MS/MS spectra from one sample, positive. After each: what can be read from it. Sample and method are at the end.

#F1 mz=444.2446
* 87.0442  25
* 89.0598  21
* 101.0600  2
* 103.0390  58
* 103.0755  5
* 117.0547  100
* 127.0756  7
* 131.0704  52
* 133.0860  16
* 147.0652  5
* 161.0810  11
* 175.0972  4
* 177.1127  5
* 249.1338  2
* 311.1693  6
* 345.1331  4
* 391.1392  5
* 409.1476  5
C18H38NO11+; most likely C18H34O11 as [M+NH4]+. No structure assigned. Class: Carboxylic acids and derivatives. Estimated probability 0.94. Retention 297 s.
Peak formulas, by exact mass: 87.0442 C4H7O2+ | 89.0598 C4H9O2+ | 103.0390 C4H7O3+ | 103.0755 C5H11O2+ | 117.0547 C5H9O3+ | 127.0756 C7H11O2+ | 131.0704 C6H11O3+ | 133.0860 C6H13O3+ | 147.0652 C6H11O4+ | 161.0810 C7H13O4+ | 177.1127 C8H17O4+
Candidates for C18H34O11 [M+NH4]+, with the chance of each: COC(=O)COCCOCCOCCOCCOCCOCCOCC(=O)OC (49%) | O=C(O)CCOCCOCCOCCOCCOCCOCCOCCC(=O)O (15%) | COC(=O)CCOCCOCCOCCOCCOCCOCCOCC(=O)O (4%) | something else (32%)

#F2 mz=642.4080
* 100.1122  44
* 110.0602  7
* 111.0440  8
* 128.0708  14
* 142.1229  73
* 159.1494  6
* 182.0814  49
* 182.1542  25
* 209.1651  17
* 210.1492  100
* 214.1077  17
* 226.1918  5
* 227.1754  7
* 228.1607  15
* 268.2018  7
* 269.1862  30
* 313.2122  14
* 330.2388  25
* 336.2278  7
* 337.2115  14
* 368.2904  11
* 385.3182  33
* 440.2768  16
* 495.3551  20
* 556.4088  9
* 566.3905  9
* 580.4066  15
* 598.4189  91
C31H56N5O9+; most likely C31H55N5O9 as [M+H]+. No structure assigned. Class: Carboxylic acids and derivatives. Estimated probability 0.92. Retention 304 s.
Peak formulas, by exact mass: 100.1122 C6H14N+ | 110.0602 C6H8NO+ | 111.0440 C6H7O2+ | 128.0708 C6H10NO2+ | 142.1229 C8H16NO+ | 159.1494 C8H19N2O+ | 182.0814 C9H12NO3+ | 182.1542 C11H20NO+ | 209.1651 C12H21N2O+ | 210.1492 C12H20NO2+ | 214.1077 C10H16NO4+ | 226.1918 C12H24N3O+ | 227.1754 C12H23N2O2+ | 228.1607 C12H22NO3+ | 268.2018 C14H26N3O2+ | 269.1862 C14H25N2O3+ | 313.2122 C16H29N2O4+ | 330.2388 C16H32N3O4+ | 336.2278 C18H30N3O3+ | 368.2904 C20H38N3O3+ | 385.3182 C20H41N4O3+ | 440.2768 C22H38N3O6+ | 556.4088 C28H54N5O6+ | 566.3905 C29H52N5O6+ | 580.4066 C30H54N5O6+ | 598.4189 C30H56N5O7+

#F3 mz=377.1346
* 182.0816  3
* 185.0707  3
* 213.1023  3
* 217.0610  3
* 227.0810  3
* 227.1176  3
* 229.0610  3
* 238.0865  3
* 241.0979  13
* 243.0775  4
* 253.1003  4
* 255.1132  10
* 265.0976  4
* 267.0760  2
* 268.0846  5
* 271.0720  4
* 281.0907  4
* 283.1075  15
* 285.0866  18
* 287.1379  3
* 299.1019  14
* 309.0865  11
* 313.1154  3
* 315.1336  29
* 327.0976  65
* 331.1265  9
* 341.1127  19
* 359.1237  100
C18H21N2O7+; most likely C18H20N2O7 as [M+H]+. No structure assigned. Estimated probability 0.96. Retention 305 s.
Peak formulas, by exact mass: 241.0979 C14H13N2O2+ | 255.1132 C15H15N2O2+ | 271.0720 C14H11N2O4+ | 283.1075 C16H15N2O3+ | 285.0866 C15H13N2O4+ | 309.0865 C17H13N2O4+ | 315.1336 C17H19N2O4+ | 327.0976 C17H15N2O5+ | 341.1127 C18H17N2O5+ | 359.1237 C18H19N2O6+

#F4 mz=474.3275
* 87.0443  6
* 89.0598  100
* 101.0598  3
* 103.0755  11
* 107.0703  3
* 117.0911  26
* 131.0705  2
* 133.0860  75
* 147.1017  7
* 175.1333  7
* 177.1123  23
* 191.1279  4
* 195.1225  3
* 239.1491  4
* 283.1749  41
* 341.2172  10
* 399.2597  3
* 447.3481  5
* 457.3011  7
C21H48NO10+; most likely C21H44O10 as [M+NH4]+. No structure assigned. Class: Organooxygen compounds. Estimated probability 0.99. Retention 307 s.
Peak formulas, by exact mass: 87.0443 C4H7O2+ | 89.0598 C4H9O2+ | 103.0755 C5H11O2+ | 117.0911 C6H13O2+ | 133.0860 C6H13O3+ | 147.1017 C7H15O3+ | 175.1333 C9H19O3+ | 177.1123 C8H17O4+ | 239.1491 C10H23O6+ | 283.1749 C12H27O7+ | 341.2172 C15H33O8+ | 457.3011 C21H45O10+
Candidates for C21H44O10 [M+NH4]+, with the chance of each: CC(CO)OCC(C)OCC(C)OCCOCCOCCOCCOCCOCCO (in silico) (15%) | CC(O)COC(C)COC(C)COCCOCCOCCOCCOCCOCCO (in silico) (4%) | something else (81%)

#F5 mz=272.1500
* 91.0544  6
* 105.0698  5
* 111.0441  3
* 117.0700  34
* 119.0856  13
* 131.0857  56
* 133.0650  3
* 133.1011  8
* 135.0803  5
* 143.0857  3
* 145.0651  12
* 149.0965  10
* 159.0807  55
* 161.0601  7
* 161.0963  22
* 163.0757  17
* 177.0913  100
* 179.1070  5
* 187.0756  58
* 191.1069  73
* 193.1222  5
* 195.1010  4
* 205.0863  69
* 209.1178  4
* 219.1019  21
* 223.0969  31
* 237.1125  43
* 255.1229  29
C13H22NO5+; most likely C13H18O5 as [M+NH4]+. No structure assigned. Estimated probability 1.00. Retention 312 s.
Peak formulas, by exact mass: 91.0544 C7H7+ | 105.0698 C8H9+ | 117.0700 C9H9+ | 119.0856 C9H11+ | 131.0857 C10H11+ | 133.1011 C10H13+ | 135.0803 C9H11O+ | 145.0651 C10H9O+ | 149.0965 C10H13O+ | 159.0807 C11H11O+ | 161.0601 C10H9O2+ | 161.0963 C11H13O+ | 163.0757 C10H11O2+ | 177.0913 C11H13O2+ | 179.1070 C11H15O2+ | 187.0756 C12H11O2+ | 191.1069 C12H15O2+ | 193.1222 C12H17O2+ | 205.0863 C12H13O3+ | 209.1178 C12H17O3+ | 219.1019 C13H15O3+ | 223.0969 C12H15O4+ | 237.1125 C13H17O4+ | 255.1229 C13H19O5+

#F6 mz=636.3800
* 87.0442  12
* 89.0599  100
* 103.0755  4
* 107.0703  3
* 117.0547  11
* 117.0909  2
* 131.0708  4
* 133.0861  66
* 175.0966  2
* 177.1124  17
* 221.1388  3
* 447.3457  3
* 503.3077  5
C27H58NO15+; most likely C27H54O15 as [M+NH4]+. No structure assigned. Estimated probability 0.97. Retention 315 s.
Peak formulas, by exact mass: 87.0442 C4H7O2+ | 89.0599 C4H9O2+ | 103.0755 C5H11O2+ | 117.0547 C5H9O3+ | 133.0861 C6H13O3+ | 177.1124 C8H17O4+ | 503.3077 C22H47O12+
Candidates for C27H54O15 [M+NH4]+, with the chance of each: O=C(O)CCOCCOCCOCCOCCOCCOCCOCCOCCOCCOCCOCCOCCO (18%) | COC(=O)COCCOCCOCCOCCOCCOCCOCCOCCOCCOCCOCCOCCO (13%) | O=COCCOCCOCCOCCOCCOCCOCCOCCOCCOCCOCCOCCOCCO (in silico) (5%) | something else (64%)

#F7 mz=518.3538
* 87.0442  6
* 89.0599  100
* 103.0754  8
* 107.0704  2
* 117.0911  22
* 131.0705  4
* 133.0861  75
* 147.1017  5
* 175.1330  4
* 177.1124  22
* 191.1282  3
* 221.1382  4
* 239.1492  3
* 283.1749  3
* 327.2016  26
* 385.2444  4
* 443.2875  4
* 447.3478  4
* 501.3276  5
C23H52NO11+; most likely C23H48O11 as [M+NH4]+. No structure assigned. Class: Organooxygen compounds. Estimated probability 0.94. Retention 316 s.
Peak formulas, by exact mass: 87.0442 C4H7O2+ | 89.0599 C4H9O2+ | 103.0754 C5H11O2+ | 117.0911 C6H13O2+ | 133.0861 C6H13O3+ | 147.1017 C7H15O3+ | 177.1124 C8H17O4+ | 327.2016 C14H31O8+ | 385.2444 C17H37O9+ | 501.3276 C23H49O11+

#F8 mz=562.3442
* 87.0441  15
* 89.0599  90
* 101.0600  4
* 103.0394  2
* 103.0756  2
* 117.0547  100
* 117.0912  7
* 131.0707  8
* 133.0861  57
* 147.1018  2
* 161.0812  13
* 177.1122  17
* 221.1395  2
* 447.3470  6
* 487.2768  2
C24H52NO13+; most likely C24H48O13 as [M+NH4]+. No structure assigned. Estimated probability 0.97. Retention 318 s.
Peak formulas, by exact mass: 87.0441 C4H7O2+ | 89.0599 C4H9O2+ | 117.0547 C5H9O3+ | 117.0912 C6H13O2+ | 131.0707 C6H11O3+ | 133.0861 C6H13O3+ | 161.0812 C7H13O4+ | 177.1122 C8H17O4+
Candidates for C24H48O13 [M+NH4]+, with the chance of each: COCCOCCOCCOCCOCCOCCOCCOCCOCCOCCOCC(=O)OC (31%) | COC(=O)CCOCCOCCOCCOCCOCCOCCOCCOCCOCCOCCO (24%) | COCCOCCOCCOCCOCCOCCOCCOCCOCCOCCOCCC(=O)O (3%) | something else (42%)

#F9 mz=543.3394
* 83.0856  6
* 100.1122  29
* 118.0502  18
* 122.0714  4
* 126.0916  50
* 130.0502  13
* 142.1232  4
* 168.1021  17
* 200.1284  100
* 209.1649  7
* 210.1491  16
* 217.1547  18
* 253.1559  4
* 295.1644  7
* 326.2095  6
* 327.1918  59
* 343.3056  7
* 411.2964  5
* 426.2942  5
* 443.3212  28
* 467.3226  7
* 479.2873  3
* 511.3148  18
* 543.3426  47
C26H47N4O8+; most likely C26H46N4O8 as [M+H]+. No structure assigned. Estimated probability 0.99. Retention 319 s.
Peak formulas, by exact mass: 83.0856 C6H11+ | 100.1122 C6H14N+ | 118.0502 C4H8NO3+ | 126.0916 C7H12NO+ | 130.0502 C5H8NO3+ | 142.1232 C8H16NO+ | 168.1021 C9H14NO2+ | 200.1284 C10H18NO3+ | 209.1649 C12H21N2O+ | 210.1491 C12H20NO2+ | 217.1547 C10H21N2O3+ | 327.1918 C16H27N2O5+ | 467.3226 C24H43N4O5+ | 511.3148 C25H43N4O7+ | 543.3426 precursor
Candidates for C26H46N4O8 [M+H]+, with the chance of each: COC(=O)CC(=O)NCCCCCCNC(=O)CCCCC(=O)NCCCCCCNC(=O)CC(=O)OC (in silico) (16%) | something else (84%)

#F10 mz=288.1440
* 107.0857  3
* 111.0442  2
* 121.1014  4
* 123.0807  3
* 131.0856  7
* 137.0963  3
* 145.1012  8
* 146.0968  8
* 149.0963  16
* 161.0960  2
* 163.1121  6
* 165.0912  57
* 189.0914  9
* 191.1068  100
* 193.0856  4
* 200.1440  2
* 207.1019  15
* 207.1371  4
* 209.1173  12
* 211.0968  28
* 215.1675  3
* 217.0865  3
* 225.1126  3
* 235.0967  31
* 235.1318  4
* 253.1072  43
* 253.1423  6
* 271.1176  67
C13H22NO6+; most likely C13H18O6 as [M+NH4]+. No structure assigned. Estimated probability 0.99. Retention 320 s.
Peak formulas, by exact mass: 121.1014 C9H13+ | 131.0856 C10H11+ | 145.1012 C11H13+ | 149.0963 C10H13O+ | 163.1121 C11H15O+ | 165.0912 C10H13O2+ | 189.0914 C12H13O2+ | 191.1068 C12H15O2+ | 207.1019 C12H15O3+ | 209.1173 C12H17O3+ | 211.0968 C11H15O4+ | 235.0967 C13H15O4+ | 253.1072 C13H17O5+ | 271.1176 C13H19O6+

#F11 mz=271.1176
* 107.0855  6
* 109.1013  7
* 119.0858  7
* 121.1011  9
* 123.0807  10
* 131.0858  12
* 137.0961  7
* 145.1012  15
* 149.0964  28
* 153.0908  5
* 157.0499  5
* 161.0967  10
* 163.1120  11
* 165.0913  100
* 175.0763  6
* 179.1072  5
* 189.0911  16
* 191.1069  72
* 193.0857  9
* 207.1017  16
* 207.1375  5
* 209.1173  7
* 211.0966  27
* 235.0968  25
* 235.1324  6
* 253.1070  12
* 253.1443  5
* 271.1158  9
Ion formula C13H19O6+; adduct and structure open. Estimated probability 0.99. Retention 320 s.
Peak formulas, by exact mass: 107.0855 C8H11+ | 109.1013 C8H13+ | 119.0858 C9H11+ | 121.1011 C9H13+ | 123.0807 C8H11O+ | 131.0858 C10H11+ | 137.0961 C9H13O+ | 145.1012 C11H13+ | 149.0964 C10H13O+ | 153.0908 C9H13O2+ | 157.0499 C7H9O4+ | 161.0967 C11H13O+ | 163.1120 C11H15O+ | 165.0913 C10H13O2+ | 175.0763 C11H11O2+ | 179.1072 C11H15O2+ | 189.0911 C12H13O2+ | 191.1069 C12H15O2+ | 193.0857 C11H13O3+ | 207.1017 C12H15O3+ | 209.1173 C12H17O3+ | 211.0966 C11H15O4+ | 235.0968 C13H15O4+ | 253.1070 C13H17O5+ | 271.1158 precursor

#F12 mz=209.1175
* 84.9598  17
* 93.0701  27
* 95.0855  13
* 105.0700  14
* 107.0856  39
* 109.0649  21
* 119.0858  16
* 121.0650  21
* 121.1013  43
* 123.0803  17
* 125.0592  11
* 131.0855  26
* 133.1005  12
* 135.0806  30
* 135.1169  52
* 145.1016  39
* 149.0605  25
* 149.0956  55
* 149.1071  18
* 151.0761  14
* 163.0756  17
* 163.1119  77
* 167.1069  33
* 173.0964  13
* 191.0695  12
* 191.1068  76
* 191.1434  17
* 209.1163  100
Ion formula C12H17O3+; adduct and structure open. Estimated probability 0.99. Retention 320 s.
Peak formulas, by exact mass: 93.0701 C7H9+ | 95.0855 C7H11+ | 105.0700 C8H9+ | 107.0856 C8H11+ | 109.0649 C7H9O+ | 119.0858 C9H11+ | 121.0650 C8H9O+ | 121.1013 C9H13+ | 123.0803 C8H11O+ | 125.0592 C7H9O2+ | 131.0855 C10H11+ | 133.1005 C10H13+ | 135.0806 C9H11O+ | 135.1169 C10H15+ | 145.1016 C11H13+ | 149.0605 C9H9O2+ | 149.0956 C10H13O+ | 151.0761 C9H11O2+ | 163.0756 C10H11O2+ | 163.1119 C11H15O+ | 167.1069 C10H15O2+ | 173.0964 C12H13O+ | 191.1068 C12H15O2+ | 209.1163 precursor

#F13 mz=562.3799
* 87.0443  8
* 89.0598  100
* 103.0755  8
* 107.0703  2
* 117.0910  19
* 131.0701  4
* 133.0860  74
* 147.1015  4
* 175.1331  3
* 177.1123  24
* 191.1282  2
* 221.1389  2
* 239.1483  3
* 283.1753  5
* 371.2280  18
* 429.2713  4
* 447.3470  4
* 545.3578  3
C25H56NO12+; most likely C25H52O12 as [M+NH4]+. No structure assigned. Class: Organooxygen compounds. Estimated probability 0.96. Retention 325 s.
Peak formulas, by exact mass: 87.0443 C4H7O2+ | 89.0598 C4H9O2+ | 103.0755 C5H11O2+ | 117.0910 C6H13O2+ | 133.0860 C6H13O3+ | 147.1015 C7H15O3+ | 177.1123 C8H17O4+ | 283.1753 C12H27O7+ | 371.2280 C16H35O9+
Candidates for C25H52O12 [M+NH4]+, with the chance of each: CC(C)OCCOCCOCCOCCOCCOCCOCCOCCOCCOCCOCCO (6%) | CCOCCOCCOCCOCCOCCOCCOCCOCCOCCOCCOCCOC (5%) | CC(COCCOCCOCCOCCOCCO)OCC(C)OCC(C)OCCOCCOCCO (in silico) (4%) | something else (85%)

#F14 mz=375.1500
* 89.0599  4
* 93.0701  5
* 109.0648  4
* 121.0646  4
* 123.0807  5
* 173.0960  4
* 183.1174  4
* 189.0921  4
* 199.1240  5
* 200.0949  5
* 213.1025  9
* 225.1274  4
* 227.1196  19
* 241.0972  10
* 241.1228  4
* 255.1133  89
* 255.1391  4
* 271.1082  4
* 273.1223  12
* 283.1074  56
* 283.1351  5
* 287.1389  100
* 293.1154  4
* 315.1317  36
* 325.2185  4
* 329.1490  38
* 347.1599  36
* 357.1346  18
No confident match or formula. Retention 328 s.

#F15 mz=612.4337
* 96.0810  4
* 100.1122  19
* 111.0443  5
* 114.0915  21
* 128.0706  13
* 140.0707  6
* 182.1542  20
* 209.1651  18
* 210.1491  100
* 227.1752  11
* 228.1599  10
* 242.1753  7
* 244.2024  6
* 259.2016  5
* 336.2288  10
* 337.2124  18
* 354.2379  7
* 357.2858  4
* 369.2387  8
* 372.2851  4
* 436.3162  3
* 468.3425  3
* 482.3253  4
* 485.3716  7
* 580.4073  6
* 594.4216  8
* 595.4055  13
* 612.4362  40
C31H58N5O7+; most likely C31H57N5O7 as [M+H]+. No structure assigned. Class: Fatty Acyls. Estimated probability 0.98. Retention 331 s.
Peak formulas, by exact mass: 96.0810 C6H10N+ | 100.1122 C6H14N+ | 111.0443 C6H7O2+ | 114.0915 C6H12NO+ | 128.0706 C6H10NO2+ | 140.0707 C7H10NO2+ | 182.1542 C11H20NO+ | 209.1651 C12H21N2O+ | 210.1491 C12H20NO2+ | 227.1752 C12H23N2O2+ | 228.1599 C12H22NO3+ | 242.1753 C13H24NO3+ | 244.2024 C12H26N3O2+ | 259.2016 C13H27N2O3+ | 336.2288 C18H30N3O3+ | 337.2124 C18H29N2O4+ | 354.2379 C18H32N3O4+ | 357.2858 C18H37N4O3+ | 369.2387 C19H33N2O5+ | 485.3716 C25H49N4O5+ | 580.4073 C30H54N5O6+ | 594.4216 C31H56N5O6+ | 595.4055 C31H55N4O7+ | 612.4362 precursor

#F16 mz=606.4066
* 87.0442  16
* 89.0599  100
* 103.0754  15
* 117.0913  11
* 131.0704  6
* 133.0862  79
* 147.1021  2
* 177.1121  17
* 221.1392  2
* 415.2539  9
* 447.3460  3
C27H60NO13+; most likely C27H56O13 as [M+NH4]+. No structure assigned. Estimated probability 0.98. Retention 335 s.
Peak formulas, by exact mass: 87.0442 C4H7O2+ | 89.0599 C4H9O2+ | 103.0754 C5H11O2+ | 117.0913 C6H13O2+ | 131.0704 C6H11O3+ | 133.0862 C6H13O3+ | 177.1121 C8H17O4+ | 415.2539 C18H39O10+

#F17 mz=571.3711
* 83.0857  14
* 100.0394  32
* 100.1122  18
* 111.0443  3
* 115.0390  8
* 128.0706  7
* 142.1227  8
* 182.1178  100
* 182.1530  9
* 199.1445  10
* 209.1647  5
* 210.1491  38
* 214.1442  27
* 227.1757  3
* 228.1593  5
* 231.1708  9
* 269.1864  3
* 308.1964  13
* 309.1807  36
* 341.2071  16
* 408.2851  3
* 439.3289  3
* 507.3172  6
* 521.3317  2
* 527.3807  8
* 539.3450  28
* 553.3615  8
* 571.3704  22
C28H51N4O8+; most likely C28H50N4O8 as [M+H]+. No structure assigned. Estimated probability 0.99. Retention 337 s.
Peak formulas, by exact mass: 83.0857 C6H11+ | 100.0394 C4H6NO2+ | 100.1122 C6H14N+ | 115.0390 C5H7O3+ | 128.0706 C6H10NO2+ | 142.1227 C8H16NO+ | 182.1178 C10H16NO2+ | 199.1445 C10H19N2O2+ | 209.1647 C12H21N2O+ | 210.1491 C12H20NO2+ | 214.1442 C11H20NO3+ | 228.1593 C12H22NO3+ | 231.1708 C11H23N2O3+ | 308.1964 C16H26N3O3+ | 309.1807 C16H25N2O4+ | 341.2071 C17H29N2O5+ | 507.3172 C26H43N4O6+ | 527.3807 C27H51N4O6+ | 539.3450 C27H47N4O7+ | 553.3615 C28H49N4O7+ | 571.3704 precursor
Candidates for C28H50N4O8 [M+H]+, with the chance of each: COC(=O)CCC(=O)NCCCCCCNC(=O)CCCCC(=O)NCCCCCCNC(=O)CCC(=O)OC (in silico) (15%) | something else (85%)

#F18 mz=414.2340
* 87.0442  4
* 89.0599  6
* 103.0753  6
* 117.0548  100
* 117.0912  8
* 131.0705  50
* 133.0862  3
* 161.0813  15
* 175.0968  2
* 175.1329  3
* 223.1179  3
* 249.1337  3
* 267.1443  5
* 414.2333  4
C17H36NO10+; most likely C17H32O10 as [M+NH4]+. No structure assigned. Estimated probability 0.98. Retention 340 s.
Peak formulas, by exact mass: 89.0599 C4H9O2+ | 103.0753 C5H11O2+ | 117.0548 C5H9O3+ | 117.0912 C6H13O2+ | 131.0705 C6H11O3+ | 161.0813 C7H13O4+ | 267.1443 C11H23O7+ | 414.2333 precursor
Candidates for C17H32O10 [M+NH4]+, with the chance of each: CCOC(=O)COCCOCCOCCOCCOCCOCC(=O)OC (in silico) (16%) | COC(=O)CCOCCOCCOCCOCCOCCOCCC(=O)O (3%) | something else (81%)

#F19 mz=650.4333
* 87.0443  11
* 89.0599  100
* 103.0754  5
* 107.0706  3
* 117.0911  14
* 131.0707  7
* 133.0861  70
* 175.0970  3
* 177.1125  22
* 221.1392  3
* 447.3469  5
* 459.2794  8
C29H64NO14+; most likely C29H60O14 as [M+NH4]+. No structure assigned. Class: Organooxygen compounds. Estimated probability 0.91. Retention 340 s.
Peak formulas, by exact mass: 87.0443 C4H7O2+ | 89.0599 C4H9O2+ | 103.0754 C5H11O2+ | 117.0911 C6H13O2+ | 131.0707 C6H11O3+ | 133.0861 C6H13O3+ | 177.1125 C8H17O4+ | 459.2794 C20H43O11+

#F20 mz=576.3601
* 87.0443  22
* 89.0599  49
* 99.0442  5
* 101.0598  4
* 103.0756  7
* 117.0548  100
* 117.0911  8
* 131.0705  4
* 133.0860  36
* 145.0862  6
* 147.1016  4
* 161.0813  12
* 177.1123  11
C25H54NO13+; most likely C25H50O13 as [M+NH4]+. No structure assigned. Estimated probability 0.97. Retention 343 s.
Peak formulas, by exact mass: 87.0443 C4H7O2+ | 89.0599 C4H9O2+ | 99.0442 C5H7O2+ | 103.0756 C5H11O2+ | 117.0548 C5H9O3+ | 117.0911 C6H13O2+ | 133.0860 C6H13O3+ | 145.0862 C7H13O3+ | 161.0813 C7H13O4+ | 177.1123 C8H17O4+
Candidates for C25H50O13 [M+NH4]+, with the chance of each: CCOCCOCCOCCOCCOCCOCCOCCOCCOCCOCCOCC(=O)OC (29%) | CCOC(=O)CCOCCOCCOCCOCCOCCOCCOCCOCCOCCOCCO (6%) | something else (65%)

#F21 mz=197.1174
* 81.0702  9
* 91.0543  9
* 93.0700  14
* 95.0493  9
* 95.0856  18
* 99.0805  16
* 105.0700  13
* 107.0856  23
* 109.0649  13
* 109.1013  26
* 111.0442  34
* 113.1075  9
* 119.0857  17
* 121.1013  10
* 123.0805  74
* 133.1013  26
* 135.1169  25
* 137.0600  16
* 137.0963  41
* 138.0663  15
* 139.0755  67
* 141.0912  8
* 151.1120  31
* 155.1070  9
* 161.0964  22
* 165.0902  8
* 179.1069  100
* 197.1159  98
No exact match. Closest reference: 5-(6-Methyl-6-hydroxyheptyl)furan-2(5H)-one, CC(C)(O)CCCCCC1C=CC(=O)O1 ([M+H-H2O]+ 195.1380), shifted by +1.9793 (+O -CH2). Ion formula C11H17O3+. The formula is firmer than the structure. Retention 344 s.
Peak formulas, by exact mass: 81.0702 C6H9+ | 93.0700 C7H9+ | 95.0493 C6H7O+ | 95.0856 C7H11+ | 99.0805 C6H11O+ | 105.0700 C8H9+ | 107.0856 C8H11+ | 109.0649 C7H9O+ | 109.1013 C8H13+ | 111.0442 C6H7O2+ | 119.0857 C9H11+ | 121.1013 C9H13+ | 123.0805 C8H11O+ | 133.1013 C10H13+ | 135.1169 C10H15+ | 137.0600 C8H9O2+ | 137.0963 C9H13O+ | 139.0755 C8H11O2+ | 151.1120 C10H15O+ | 161.0964 C11H13O+ | 179.1069 C11H15O2+ | 197.1159 precursor

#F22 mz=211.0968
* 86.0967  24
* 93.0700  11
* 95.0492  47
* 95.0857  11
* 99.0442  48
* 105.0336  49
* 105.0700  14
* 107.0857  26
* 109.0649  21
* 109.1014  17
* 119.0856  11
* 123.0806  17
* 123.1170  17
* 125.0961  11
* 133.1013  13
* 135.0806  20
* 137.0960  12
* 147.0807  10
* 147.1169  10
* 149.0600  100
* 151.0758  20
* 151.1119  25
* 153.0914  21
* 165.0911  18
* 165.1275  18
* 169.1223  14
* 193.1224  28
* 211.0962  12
Formula only (level 4): C11H14O4, [M+H]+. Retention 345 s.
Peak formulas, by exact mass: 93.0700 C7H9+ | 95.0492 C6H7O+ | 95.0857 C7H11+ | 99.0442 C5H7O2+ | 105.0336 C7H5O+ | 105.0700 C8H9+ | 107.0857 C8H11+ | 109.0649 C7H9O+ | 109.1014 C8H13+ | 119.0856 C9H11+ | 123.0806 C8H11O+ | 123.1170 C9H15+ | 125.0961 C8H13O+ | 133.1013 C10H13+ | 135.0806 C9H11O+ | 137.0960 C9H13O+ | 147.0807 C10H11O+ | 149.0600 C9H9O2+ | 151.0758 C9H11O2+ | 153.0914 C9H13O2+ | 165.0911 C10H13O2+ | 211.0962 precursor

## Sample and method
Organism or sample type: Pseudo-nitzschia multiseries
MS platform: Q-Exactive
Material: culture dissolved organic matter
Extract: filtered (DOM)
Data set: Pseudonitzschia Metabolomes
Keywords: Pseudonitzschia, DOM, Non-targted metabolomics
